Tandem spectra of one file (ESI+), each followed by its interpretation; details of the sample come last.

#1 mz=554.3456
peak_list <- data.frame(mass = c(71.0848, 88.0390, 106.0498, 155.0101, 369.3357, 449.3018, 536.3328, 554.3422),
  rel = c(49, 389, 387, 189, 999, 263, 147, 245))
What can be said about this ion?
Lipid LPS 20:0 (C26H52NO9P, [M+H]+); chains and positions are not fixed. Elutes at 892 s.
Peaks:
- 554.3422 = C26H53NO9P+ precursor
- 536.3328 = C26H51NO8P+ (loss of H2O)
- 449.3018 = C23H46O6P+
- 369.3357 = C23H45O3+
- 155.0101 = C3H8O5P+
- 106.0498 = C3H8NO3+
- 88.0390 = C3H6NO2+
- 71.0848 = C5H11+

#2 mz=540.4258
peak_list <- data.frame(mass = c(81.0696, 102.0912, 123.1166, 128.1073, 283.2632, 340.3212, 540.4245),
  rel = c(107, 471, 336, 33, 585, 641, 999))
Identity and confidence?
Likely formula C31H57NO6 ([M+H]+, ion C31H58NO6+). Elutes at 893 s.
Peaks:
- 540.4245 = C31H58NO6+ precursor
- 340.3212 = C21H42NO2+
- 283.2632 = C18H35O2+
- 128.1073 = C7H14NO+
- 123.1166 = C9H15+
- 102.0912 = C5H12NO+
- 81.0696 = C6H9+
Chance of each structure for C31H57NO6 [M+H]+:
- CCCCCCCCCCCCCCCC(=O)OCCN1C(C)(C)CC(OC(=O)CCC(=O)O)CC1(C)C (in silico): 23%
- none of these: 77%

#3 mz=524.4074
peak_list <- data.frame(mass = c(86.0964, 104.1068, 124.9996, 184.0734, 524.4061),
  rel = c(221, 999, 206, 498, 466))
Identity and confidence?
The ion is C27H59NO6P+. Elutes at 903 s.
Peaks:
- 524.4061 = C27H59NO6P+ precursor
- 184.0734 = C5H15NO4P+
- 124.9996 = C2H6O4P+
- 104.1068 = C5H14NO+
- 86.0964 = C5H12N+

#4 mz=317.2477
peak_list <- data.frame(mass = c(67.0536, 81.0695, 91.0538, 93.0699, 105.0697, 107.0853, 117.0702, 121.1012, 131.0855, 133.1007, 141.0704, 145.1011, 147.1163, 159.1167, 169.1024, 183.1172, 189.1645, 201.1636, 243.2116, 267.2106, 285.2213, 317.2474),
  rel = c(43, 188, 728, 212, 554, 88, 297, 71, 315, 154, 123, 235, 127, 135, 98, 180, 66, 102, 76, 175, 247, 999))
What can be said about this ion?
The ion is C21H33O2+. Elutes at 910 s.
Peaks:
- 317.2474 = C21H33O2+ precursor
- 285.2213 = C20H29O+ (loss of CH4O)
- 267.2106 = C20H27+ (loss of CH6O2)
- 243.2116 = C18H27+ (loss of C3H6O2)
- 201.1636 = C15H21+
- 189.1645 = C14H21+
- 159.1167 = C12H15+
- 147.1163 = C11H15+
- 145.1011 = C11H13+
- 141.0704 = C11H9+
- 133.1007 = C10H13+
- 131.0855 = C10H11+
- 121.1012 = C9H13+
- 117.0702 = C9H9+
- 107.0853 = C8H11+
- 105.0697 = C8H9+
- 93.0699 = C7H9+
- 91.0538 = C7H7+
- 81.0695 = C6H9+
- 67.0536 = C5H7+

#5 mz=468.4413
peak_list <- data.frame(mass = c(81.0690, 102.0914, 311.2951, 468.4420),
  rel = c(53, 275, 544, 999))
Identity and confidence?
The ion is C29H58NO3+. Elutes at 957 s.
Peaks:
- 468.4420 = C29H58NO3+ precursor
- 311.2951 = C20H39O2+
- 102.0914 = C5H12NO+
- 81.0690 = C6H9+
Chance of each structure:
- CCCCCCCCCCCCCCCCCC(=O)OCCN1C(C)(C)CC(O)CC1(C)C as [M+H]+: 33%
- CCCCCCCCC1CC1CCCCCCCC(=O)OCCOCC[N+](CC)(CC)CC as [M]+: 3%
- none of these: 64%

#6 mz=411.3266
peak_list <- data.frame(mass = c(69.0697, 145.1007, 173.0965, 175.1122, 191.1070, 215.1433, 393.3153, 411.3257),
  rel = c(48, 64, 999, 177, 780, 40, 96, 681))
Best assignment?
The ion is C28H43O2+. Class: Steroids and steroid derivatives. Elutes at 1014 s.
Peaks:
- 411.3257 = C28H43O2+ precursor
- 393.3153 = C28H41O+ (loss of H2O)
- 215.1433 = C15H19O+
- 191.1070 = C12H15O2+
- 175.1122 = C12H15O+
- 173.0965 = C12H13O+
- 145.1007 = C11H13+
- 69.0697 = C5H9+

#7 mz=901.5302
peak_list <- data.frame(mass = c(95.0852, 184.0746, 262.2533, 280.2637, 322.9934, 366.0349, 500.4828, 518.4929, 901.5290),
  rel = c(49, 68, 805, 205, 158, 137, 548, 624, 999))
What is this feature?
No annotation. Elutes at 1024 s.

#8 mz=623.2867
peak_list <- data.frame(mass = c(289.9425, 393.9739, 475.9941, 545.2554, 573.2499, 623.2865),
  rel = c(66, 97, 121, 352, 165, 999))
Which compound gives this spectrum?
No confident match or formula. Elutes at 1067 s.

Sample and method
Organism: Montastraea cavernosa
Instrument: impact II
Preparation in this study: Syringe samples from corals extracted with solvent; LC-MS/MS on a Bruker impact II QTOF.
Sample metadata: material: coral syringe sample
Dataset: Broward County SCTLD Diseased, Recovered, Healthy Corals, Cultured Symbiodiniaceae
Accession: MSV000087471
